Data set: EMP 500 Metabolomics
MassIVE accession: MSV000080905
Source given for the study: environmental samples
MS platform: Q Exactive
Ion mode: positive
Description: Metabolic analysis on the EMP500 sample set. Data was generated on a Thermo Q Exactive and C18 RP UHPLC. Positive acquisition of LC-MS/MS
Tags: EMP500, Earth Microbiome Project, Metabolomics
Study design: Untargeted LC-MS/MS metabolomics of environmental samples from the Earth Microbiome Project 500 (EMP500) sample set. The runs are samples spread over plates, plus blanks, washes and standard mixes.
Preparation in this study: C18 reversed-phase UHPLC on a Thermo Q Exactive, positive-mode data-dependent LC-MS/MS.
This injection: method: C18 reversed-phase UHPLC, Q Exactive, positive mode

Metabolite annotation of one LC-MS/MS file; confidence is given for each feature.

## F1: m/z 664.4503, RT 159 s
59.0496 18 C3H7O+
87.0441 19 C4H7O2+
89.0598 100 C4H9O2+
101.0598 8 C5H9O2+
103.0753 12 C5H11O2+
131.0704 5 C6H11O3+
133.0860 63 C6H13O3+
147.1017 12 C7H15O3+
177.1120 16 C8H17O4+
191.1278 7 C9H19O4+
Result: C30H66NO14+; most likely C30H62O14 as [M+NH4]+. No structure assigned. Class: Organooxygen compounds. Confidence 0.97.

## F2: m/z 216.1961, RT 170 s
55.0547 23 C4H7+ (loss of C8H19NO2)
69.0702 32 C5H9+ (loss of C7H17NO2)
81.0701 36 C6H9+ (loss of C6H17NO2)
83.0857 63 C6H11+ (loss of C6H15NO2)
95.0856 23 C7H11+ (loss of C5H15NO2)
97.0649 22 C6H9O+ (loss of C6H17NO)
97.1013 48 C7H13+ (loss of C5H13NO2)
107.0856 33 C8H11+ (loss of C4H15NO2)
111.0805 20 C7H11O+ (loss of C5H15NO)
121.1013 26 C9H13+ (loss of C3H13NO2)
125.0962 18
163.1483 100 C12H19+ (loss of 2 H2O + NH3)
181.1588 47 C12H21O+ (loss of H2O + NH3)
198.1854 23 C12H24NO+ (loss of H2O)
Result: Ion formula C12H26NO2+; adduct and structure open. Class: Fatty Acyls. Confidence 1.00.

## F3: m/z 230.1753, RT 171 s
109.1012 7 C8H13+ (loss of C4H11NO3)
111.0807 6 C7H11O+ (loss of C5H13NO2)
119.0855 7 C9H11+ (loss of C3H13NO3)
121.1012 25 C9H13+ (loss of C3H11NO3)
135.1168 6 C10H15+ (loss of C2H9NO3)
137.0962 35 C9H13O+ (loss of C3H11NO2)
149.1328 22 C11H17+ (loss of CH7NO3)
159.1174 4 C12H15+ (loss of H9NO3)
177.1275 34 C12H17O+ (loss of 2 H2O + NH3)
189.1312 7
195.1382 100 C12H19O2+ (loss of H2O + NH3)
196.1417 4
213.1485 11 C12H21O3+ (loss of NH3)
Result: C12H24NO3+; most likely C12H20O3 as [M+NH4]+. No structure assigned. Class: Lactones. Confidence 0.97.

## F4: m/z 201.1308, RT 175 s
67.0546 1 C5H7+ (loss of C6H14OS)
69.0702 6 C5H9+ (loss of C6H12OS)
77.0058 8 C2H5OS+ (loss of C9H16)
80.9480 2
81.0700 13 C6H9+ (loss of C5H12OS)
83.0856 4 C6H11+ (loss of C5H10OS)
91.0211 4 C3H7OS+ (loss of C8H14)
95.0855 22 C7H11+ (loss of C4H10OS)
109.1011 6 C8H13+ (loss of C3H8OS)
111.1170 2 C8H15+ (loss of C3H6OS)
125.1323 3 C9H17+ (loss of C2H4OS)
131.9741 5
151.1483 11 C11H19+ (loss of H2OS)
201.1307 100 C11H21OS+ precursor
Result: Ion formula C11H21OS+; adduct and structure open. Confidence 0.99.

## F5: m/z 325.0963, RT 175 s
92.0495 12 C6H6N+
108.0446 24 C6H6NO+
142.0612 30 C5H8N3O2+ (loss of C8H9NO2S)
156.0115 87 C6H6NO2S+ (loss of C7H11N3O2)
170.0923 35 C7H12N3O2+ (loss of C6H5NO2S)
231.0874 4 C11H11N4O2+ (loss of C2H6O2S)
297.0648 13 C11H13N4O4S+ (loss of C2H4)
325.0964 100 C13H17N4O4S+ precursor
Result: C13H17N4O4S+; most likely C13H16N4O4S as [M+H]+. No structure assigned. Class: Benzene and substituted derivatives. Confidence 1.00.
Ranked candidates for C13H16N4O4S [M+H]+: CCOc1nc(NS(=O)(=O)c2ccc(N)cc2)cc(OC)n1 (in silico) (9%); CCOc1cc(NS(=O)(=O)c2ccc(N)cc2)nc(OC)n1 (in silico) (5%); CCOc1cc(OC)nc(NS(=O)(=O)c2ccc(N)cc2)n1 (in silico) (3%); something else (83%)

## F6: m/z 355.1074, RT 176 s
156.0116 4 C6H6NO2S+ (loss of C8H13N3O3)
168.0773 5 C7H10N3O2+ (loss of C7H9NO3S)
186.0665 6 C10H8N3O+ (loss of C4H11NO4S)
200.0819 8 C11H10N3O+ (loss of C3H9NO4S)
242.0923 5 C13H12N3O2+ (loss of CH7NO3S)
243.0872 17 C12H11N4O2+ (loss of C2H8O3S)
244.0953 20 C12H12N4O2+•
257.1028 17 C13H13N4O2+ (loss of CH6O3S)
259.1189 95 C13H15N4O2+ (loss of CH4O3S)
260.1206 7
305.0698 100 C13H13N4O3S+ (loss of CH6O2)
306.0734 9
323.0807 9 C13H15N4O4S+ (loss of CH4O)
Result: C14H19N4O5S+; most likely C14H18N4O5S as [M+H]+. No structure assigned. Confidence 0.97.

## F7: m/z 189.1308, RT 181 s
55.0547 12 C4H7+ (loss of C6H14OS)
57.0703 9 C4H9+ (loss of C6H12OS)
62.9903 6 CH3OS+ (loss of C9H18)
69.0702 20 C5H9+ (loss of C5H12OS)
71.0858 8 C5H11+ (loss of C5H10OS)
77.0058 28 C2H5OS+ (loss of C8H16)
81.0700 5 C6H9+ (loss of C4H12OS)
83.0856 32 C6H11+ (loss of C4H10OS)
91.0213 7 C3H7OS+ (loss of C7H14)
95.0856 7 C7H11+ (loss of C3H10OS)
97.1012 14 C7H13+ (loss of C3H8OS)
105.0369 4 C4H9OS+ (loss of C6H12)
170.0966 5
189.1307 100 C10H21OS+ precursor
Result: C10H21OS+; most likely C10H20OS as [M+H]+. No structure assigned. Confidence 0.91.

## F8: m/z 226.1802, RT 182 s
69.0702 12 C5H9+ (loss of C8H15NO2)
81.0700 33 C6H9+ (loss of C7H15NO2)
83.0857 30 C6H11+ (loss of C7H13NO2)
93.0700 13 C7H9+ (loss of C6H15NO2)
95.0856 23 C7H11+ (loss of C6H13NO2)
97.1012 18 C7H13+ (loss of C6H11NO2)
107.0855 20 C8H11+ (loss of C5H13NO2)
121.1013 20 C9H13+ (loss of C4H11NO2)
163.1483 35 C12H19+ (loss of CH5NO2)
173.1326 11
180.1748 81 C12H22N+ (loss of CH2O2)
181.1588 11 C12H21O+ (loss of CH3NO)
198.1854 11
226.1803 100 C13H24NO2+ precursor
Result: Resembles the [M+H-H2O]+ spectrum of FA 13:1;O2 (m/z 227.1642); the precursor differs by +HN -O. Ion formula C13H24NO2+. Likely change: O replaced by NH (such as acid to amide). The scaffold is a hypothesis.

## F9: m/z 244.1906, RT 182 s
81.0700 10 C6H9+ (loss of C7H17NO3)
83.0857 9 C6H11+ (loss of C7H15NO3)
95.0856 8 C7H11+ (loss of C6H15NO3)
97.1012 5 C7H13+ (loss of C6H13NO3)
102.0913 5 C5H12NO+ (loss of C8H14O2)
107.0855 6 C8H11+ (loss of C5H15NO3)
121.1012 6 C9H13+ (loss of C4H13NO3)
163.1482 16 C12H19+ (loss of CH7NO3)
173.1326 5 C13H17+ (loss of H9NO3)
180.1747 27 C12H22N+ (loss of CH2O2 + H2O)
181.1586 5 C12H21O+ (loss of CH5NO2)
208.1694 6 C13H22NO+ (loss of 2 H2O)
226.1803 100 C13H24NO2+ (loss of H2O)
227.1837 7
Result: C13H26NO3+; most likely C13H25NO3 as [M+H]+. No structure assigned. Class: Fatty Acyls. Confidence 0.99.
Ranked candidates for C13H25NO3 [M+H]+: 13-amino-13-oxotridecanoic acid, NC(=O)CCCCCCCCCCCC(=O)O (in silico) (21%); something else (79%)

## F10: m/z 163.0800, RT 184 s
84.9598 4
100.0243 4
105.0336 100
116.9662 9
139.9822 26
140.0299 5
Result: No confident match or formula.

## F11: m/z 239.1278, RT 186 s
57.0340 5 C3H5O+ (loss of C10H14O3)
59.0496 90 C3H7O+ (loss of C10H12O3)
89.0598 9 C4H9O2+ (loss of C9H10O2)
105.0336 100 C7H5O+ (loss of C6H14O3)
163.0755 91 C10H11O2+ (loss of C3H8O2)
164.0792 4
Result: C13H19O4+; most likely C13H18O4 as [M+H]+. No structure assigned. Confidence 0.98.
Ranked candidates for C13H18O4 [M+H]+: 2-[2-(2-methoxyethoxy)ethoxy]-1-phenylethanone, COCCOCCOCC(=O)c1ccccc1 (14%); 1-(2-hydroxypropoxy)propan-2-yl benzoate, CC(O)COCC(C)OC(=O)c1ccccc1 (9%); something else (77%)

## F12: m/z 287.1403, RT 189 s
57.0704 23 C4H9+
175.0156 100 C6H8O4P+ (loss of C8H16)
231.0781 27 C10H16O4P+ (loss of C4H8)
240.9096 5
Result: C14H24O4P+; most likely C14H23O4P as [M+H]+. No structure assigned. Confidence 0.99.
Ranked candidates for C14H23O4P [M+H]+: (2,4-ditert-butylphenyl) dihydrogen phosphate, CC(C)(C)c1ccc(OP(=O)(O)O)c(C(C)(C)C)c1 (30%); (3,5-ditert-butylphenyl) dihydrogen phosphate, CC(C)(C)c1cc(OP(=O)(O)O)cc(C(C)(C)C)c1 (20%); something else (50%)

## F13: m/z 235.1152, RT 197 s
50.0341 2
57.0705 10 C4H9+ (loss of C10H10OS)
84.9604 3
102.0745 2
125.0332 3
137.0415 3 C8H9S+ (loss of C6H10O)
149.0417 4 C9H9S+ (loss of C5H10O)
161.0421 15 C10H9S+ (loss of C4H10O)
175.0580 28 C11H11S+ (loss of C3H8O)
179.1072 5
189.0733 4 C12H13S+ (loss of C2H6O)
217.1055 4 C14H17S+ (loss of H2O)
218.1127 6 C14H18S+•
235.1152 100 C14H19OS+ precursor
Result: Best ion formula, uncertain: C14H19OS+. Confidence 0.74.

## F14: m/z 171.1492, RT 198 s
72.0447 39 C3H6NO+ (loss of C6H13N)
83.0857 22 C6H11+ (loss of C3H8N2O)
88.9527 53
89.0711 66 C3H9N2O+ (loss of C6H10)
100.1122 100 C6H14N+ (loss of C3H5NO)
106.9632 11
107.9507 12
113.1074 19 C6H13N2+ (loss of C3H6O)
125.9610 11
130.0614 14
130.9664 29
142.1466 50
148.9773 56
171.1494 73 C9H19N2O+ precursor
Result: C9H19N2O+; most likely C9H18N2O as [M+H]+. No structure assigned. Confidence 0.90.
Ranked candidates for C9H18N2O [M+H]+: 3-Cyclohexyl-1,1-dimethylurea, CN(C)C(=O)NC1CCCCC1 (33%); 1-Cyclohexyl-3-ethylurea, CCNC(=O)NC1CCCCC1 (4%); something else (63%)

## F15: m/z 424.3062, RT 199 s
62.0605 5 C2H8NO+
81.0702 8 C6H9+
102.0915 100 C5H12NO+
123.1169 21 C9H15+
302.1952 6
424.3059 27 C24H42NO5+ precursor
Result: Ion formula C24H42NO5+; adduct and structure open. Confidence 0.99.

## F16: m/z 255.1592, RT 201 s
57.0704 9 C4H9+ (loss of C10H14O4)
95.0856 5 C7H11+ (loss of C7H12O4)
109.1013 17 C8H13+ (loss of C6H10O4)
125.0963 4 C8H13O+ (loss of C6H10O3)
137.0963 7 C9H13O+ (loss of C5H10O3)
139.0755 13 C8H11O2+ (loss of C6H12O2)
149.1327 12 C11H17+ (loss of C3H6O4)
151.1483 13 C11H19+ (loss of C3H4O4)
167.1432 9 C11H19O+ (loss of C3H4O3)
195.1382 100 C12H19O2+ (loss of C2H4O2)
196.1415 6
255.1594 8 C14H23O4+ precursor
Result: Ion formula C14H23O4+; adduct and structure open. Confidence 0.99.

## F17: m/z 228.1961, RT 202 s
55.0547 19 C4H7+ (loss of C9H19NO2)
67.0546 28 C5H7+ (loss of C8H19NO2)
69.0702 20 C5H9+ (loss of C8H17NO2)
81.0701 46 C6H9+ (loss of C7H17NO2)
83.0857 45 C6H11+ (loss of C7H15NO2)
93.0700 11 C7H9+ (loss of C6H17NO2)
95.0856 100 C7H11+ (loss of C6H15NO2)
97.1013 28 C7H13+ (loss of C6H13NO2)
109.1013 65 C8H13+ (loss of C5H13NO2)
119.0857 16 C9H11+ (loss of C4H15NO2)
133.1013 22 C10H13+ (loss of C3H13NO2)
175.1483 68 C13H19+ (loss of 2 H2O + NH3)
193.1589 27 C13H21O+ (loss of H2O + NH3)
228.1968 11 C13H26NO2+ precursor
Result: Ion formula C13H26NO2+; adduct and structure open. Class: Fatty Acyls. Confidence 1.00.

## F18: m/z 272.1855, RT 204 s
57.0703 6 C4H9+
109.1015 8 C8H13+ (loss of C6H13NO4)
139.0752 6 C8H11O2+ (loss of C6H15NO2)
149.1328 5 C11H17+ (loss of C3H9NO4)
151.1485 5 C11H19+ (loss of C3H7NO4)
159.0209 6
195.1382 100 C12H19O2+ (loss of C2H7NO2)
196.1416 5
227.1462 12
255.1590 57 C14H23O4+ (loss of NH3)
256.1636 5
Result: Ion formula C14H26NO4+; adduct and structure open. Confidence 1.00.

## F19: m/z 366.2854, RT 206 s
57.0340 100 C3H5O+
59.0497 29 C3H7O+
80.9478 8
99.0806 20 C6H11O+
115.0754 9 C6H11O2+
117.0909 5 C6H13O2+
157.1227 43 C9H17O2+
349.2601 5 C18H37O6+ (loss of NH3)
Result: C18H40NO6+; most likely C18H36O6 as [M+NH4]+. No structure assigned. Confidence 0.99.
Ranked candidates for C18H36O6 [M+NH4]+: C=CCOCC(C)OCC(C)OCC(C)OCC(C)OCC(C)O (38%); C=CCOC(C)COC(C)COC(C)COC(C)COC(C)CO (17%); CC1COC(C)COC(C)COC(C)COC(C)COC(C)CO1 (16%); something else (29%)

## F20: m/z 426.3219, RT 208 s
102.0915 100 C5H12NO+
123.1169 14 C9H15+
128.1071 5 C7H14NO+
426.3215 34 C24H44NO5+ precursor
Result: Best ion formula, uncertain: C24H44NO5+. Confidence 0.81.

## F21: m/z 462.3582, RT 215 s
50.9131 2
62.0604 4 C2H8NO+
80.9484 4
87.0440 3 C4H7O2+
102.0917 6 C5H12NO+
133.0648 42 C9H9O+
219.1750 16 C15H23O+
266.1757 14 C15H24NO3+ (loss of C13H24O)
362.2693 46 C22H36NO3+ (loss of C6H12O)
363.2729 4
380.9883 3
429.7084 3
462.3579 100 C28H48NO4+ precursor
Result: C28H48NO4+; most likely C28H47NO4 as [M+H]+. No structure assigned. Confidence 0.86.
Ranked candidates for C28H47NO4 [M+H]+: CCCCc1cc(CCC(=O)OCCN2C(C)(C)CC(O)CC2(C)C)cc(CCCC)c1O (21%); CC(C)(C)c1cc(CCC(=O)OCCN2C(C)(C)CC(O)CC2(C)C)cc(C(C)(C)C)c1O (in silico) (9%); CC(C)(C)c1cc(CCC(=O)OC2CC(C)(C)N(CCO)C(C)(C)C2)cc(C(C)(C)C)c1O (8%); something else (62%)

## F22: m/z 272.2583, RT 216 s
86.0602 7 C4H8NO+ (loss of C12H26O)
100.0758 15 C5H10NO+ (loss of C11H24O)
254.2479 100 C16H32NO+ (loss of H2O)
255.2518 8
272.2585 35 C16H34NO2+ precursor
Result: C16H34NO2+; most likely C16H33NO2 as [M+H]+. No structure assigned. Confidence 0.81.
Ranked candidates for C16H33NO2 [M+H]+: CCCCCCCCCCCCN1CCOC(O)C1 (in silico) (11%); something else (89%)

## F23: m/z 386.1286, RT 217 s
80.9479 6
106.0653 3 C7H8N+
108.0445 3 C6H6NO+
123.1167 2
156.0111 11 C6H6NO2S+
215.0926 3 C11H11N4O+ (loss of C7H9NO2S)
229.1088 42 C12H13N4O+ (loss of C6H7NO2S)
230.1163 23 C12H14N4O+•
231.1244 25 C12H15N4O+ (loss of C6H5NO2S)
245.1041 3
293.0696 4 C12H13N4O3S+ (loss of C6H7N)
320.1508 2
386.1287 100 C18H20N5O3S+ precursor
Result: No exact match. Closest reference: Sulfapyrazole, Cc1cc(NS(=O)(=O)c2ccc(N)cc2)n(-c2ccccc2)n1 ([M+H]+ 329.1067), shifted by +57.0215 (+C2H3NO). Ion C18H20N5O3S+, neutral C18H19N5O3S. The scaffold is a hypothesis.

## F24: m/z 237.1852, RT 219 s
57.0706 30 C4H9+ (loss of C11H16O2)
69.0702 25 C5H9+ (loss of C10H16O2)
95.0856 33 C7H11+ (loss of C8H14O2)
109.1012 39 C8H13+ (loss of C7H12O2)
121.1012 63 C9H13+ (loss of C6H12O2)
135.0262 21
135.1164 20 C10H15+ (loss of C5H10O2)
137.0966 27 C9H13O+ (loss of C6H12O)
151.1120 35 C10H15O+ (loss of C5H10O)
161.1315 21
163.0575 37
179.1433 27 C12H19O+ (loss of C3H6O)
219.1743 29 C15H23O+ (loss of H2O)
237.1856 100 C15H25O2+ precursor
Result: C15H25O2+; most likely C15H24O2 as [M+H]+. No structure assigned. Confidence 0.97.

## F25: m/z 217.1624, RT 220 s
55.0548 18 C4H7+ (loss of C8H18OS)
57.0704 13 C4H9+ (loss of C8H16OS)
62.9903 6 CH3OS+ (loss of C11H22)
69.0703 29 C5H9+ (loss of C7H16OS)
77.0058 18 C2H5OS+ (loss of C10H20)
80.9481 17
83.0858 25 C6H11+ (loss of C6H14OS)
85.1012 6 C6H13+ (loss of C6H12OS)
91.0212 9 C3H7OS+ (loss of C9H18)
97.1013 35 C7H13+ (loss of C5H12OS)
107.0855 6 C8H11+ (loss of C4H14OS)
111.1165 9 C8H15+ (loss of C4H10OS)
125.0962 21 C8H13O+ (loss of C4H12S)
217.1620 100 C12H25OS+ precursor
Result: C12H25OS+; most likely C12H24OS as [M+H]+. No structure assigned. Confidence 0.91.
Ranked candidates for C12H24OS [M+H]+: CCCCCCCCCCCC=S=O (in silico) (10%); something else (90%)

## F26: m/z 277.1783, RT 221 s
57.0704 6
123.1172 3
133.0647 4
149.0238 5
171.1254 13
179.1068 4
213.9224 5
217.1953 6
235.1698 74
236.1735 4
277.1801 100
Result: Unknown.

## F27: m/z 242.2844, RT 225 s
57.0704 16 C4H9+ (loss of C12H27N)
71.0859 20 C5H11+ (loss of C11H25N)
80.9481 2
81.0700 1
83.0860 1 C6H11+ (loss of C10H25N)
95.0858 2
102.0914 8
109.1010 1
111.1165 1 C8H15+ (loss of C8H21N)
123.1167 6
130.1592 9 C8H20N+ (loss of C8H16)
197.0121 1
206.0757 1
242.2844 100 C16H36N+ precursor
Result: Ion formula C16H36N+; adduct and structure open. Class: Organonitrogen compounds. Confidence 1.00.

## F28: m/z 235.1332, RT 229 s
57.0703 7 C4H9+ (loss of C10H10O3)
80.9274 3
102.0917 3
119.0855 3 C9H11+ (loss of C5H8O3)
175.0750 3 C11H11O2+ (loss of C3H8O)
179.0713 6 C10H11O3+ (loss of C4H8)
179.1067 15 C11H15O2+ (loss of C3H4O)
189.1275 4 C13H17O+ (loss of CH2O2)
193.1396 4
193.9298 4
235.1331 100 C14H19O3+ precursor
Result: Ion formula C14H19O3+; adduct and structure open. Confidence 0.97.

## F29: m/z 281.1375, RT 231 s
57.0340 11 C3H5O+
61.0289 9 C2H5O2+
69.0339 40 C4H5O+
81.0337 5 C5H5O+
83.0494 11 C5H7O+ (loss of C10H14O4)
85.0286 11 C4H5O2+ (loss of C11H16O3)
91.0391 7 C3H7O3+ (loss of C12H14O2)
107.0857 50 C8H11+ (loss of C7H10O5)
111.0442 9 C6H7O2+ (loss of C9H14O3)
119.0857 7 C9H11+ (loss of C6H10O5)
129.0548 9 C6H9O3+ (loss of C9H12O2)
135.0806 100 C9H11O+ (loss of C6H10O4)
147.0654 7 C6H11O4+ (loss of C9H10O)
Result: Ion formula C15H21O5+; adduct and structure open. Confidence 1.00.
Ranked candidates for C15H22O6 [M+H-H2O]+: Cc1ccc(C2OC(CO)C(O)C(C(O)CO)O2)cc1C (27%); Cc1ccc(C2OCC(O)C(C(O)C(O)CO)O2)cc1C (9%); Cc1ccc(C2OCC(O)C(C(O)C(O)CO)O2)c(C)c1 (7%); something else (57%)

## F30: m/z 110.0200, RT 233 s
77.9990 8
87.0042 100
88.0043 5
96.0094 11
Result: Not annotated.

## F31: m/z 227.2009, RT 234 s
69.0703 60 C5H9+ (loss of C9H18O2)
81.0700 22 C6H9+ (loss of C8H18O2)
83.0858 32 C6H11+ (loss of C8H16O2)
85.0649 23 C5H9O+ (loss of C9H18O)
90.9768 19
95.0856 98 C7H11+ (loss of C7H16O2)
107.0856 36 C8H11+ (loss of C6H16O2)
109.1013 91 C8H13+ (loss of C6H14O2)
121.1013 64 C9H13+ (loss of C5H14O2)
123.1169 44 C9H15+ (loss of C5H12O2)
135.1170 44
149.1328 50 C11H17+ (loss of C3H10O2)
151.1483 100 C11H19+ (loss of C3H8O2)
191.1796 70 C14H23+ (loss of 2 H2O)
Result: C14H27O2+; most likely C14H26O2 as [M+H]+. No structure assigned. Confidence 0.96.

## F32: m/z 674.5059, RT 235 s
57.0340 5 C3H5O+
59.0497 100 C3H7O+
117.0912 30 C6H13O2+
175.1334 14 C9H19O3+
Result: C33H68O12, seen as [M+NH4]+; assigned to PPG (11), CC(O)COC(C)COC(C)COC(C)COC(C)COC(C)COC(C)COC(C)COC(C)COC(C)COC(C)CO. Class: Organooxygen compounds. Confidence 0.94.
Ranked candidates for C33H68O12 [M+NH4]+: PPG (11), CC(O)COC(C)COC(C)COC(C)COC(C)COC(C)COC(C)COC(C)COC(C)COC(C)COC(C)CO (94%); something else (6%)

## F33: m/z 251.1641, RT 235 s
57.0704 47 C4H9+ (loss of C11H14O3)
80.9480 15
81.0703 9 C6H9+ (loss of C9H14O3)
102.0917 7
139.0389 17 C7H7O3+ (loss of C8H16)
195.1020 82 C11H15O3+ (loss of C4H8)
196.1058 4
251.1647 100 C15H23O3+ precursor
Result: C15H23O3+; most likely C15H22O3 as [M+H]+. No structure assigned. Class: Benzene and substituted derivatives. Confidence 0.96.
Ranked candidates for C15H22O3 [M+H]+: 3,5-Di-Tert-Butyl-4-Hydroxybenzoic Acid, CC(C)(C)c1cc(C(=O)O)cc(C(C)(C)C)c1O (30%); something else (70%)
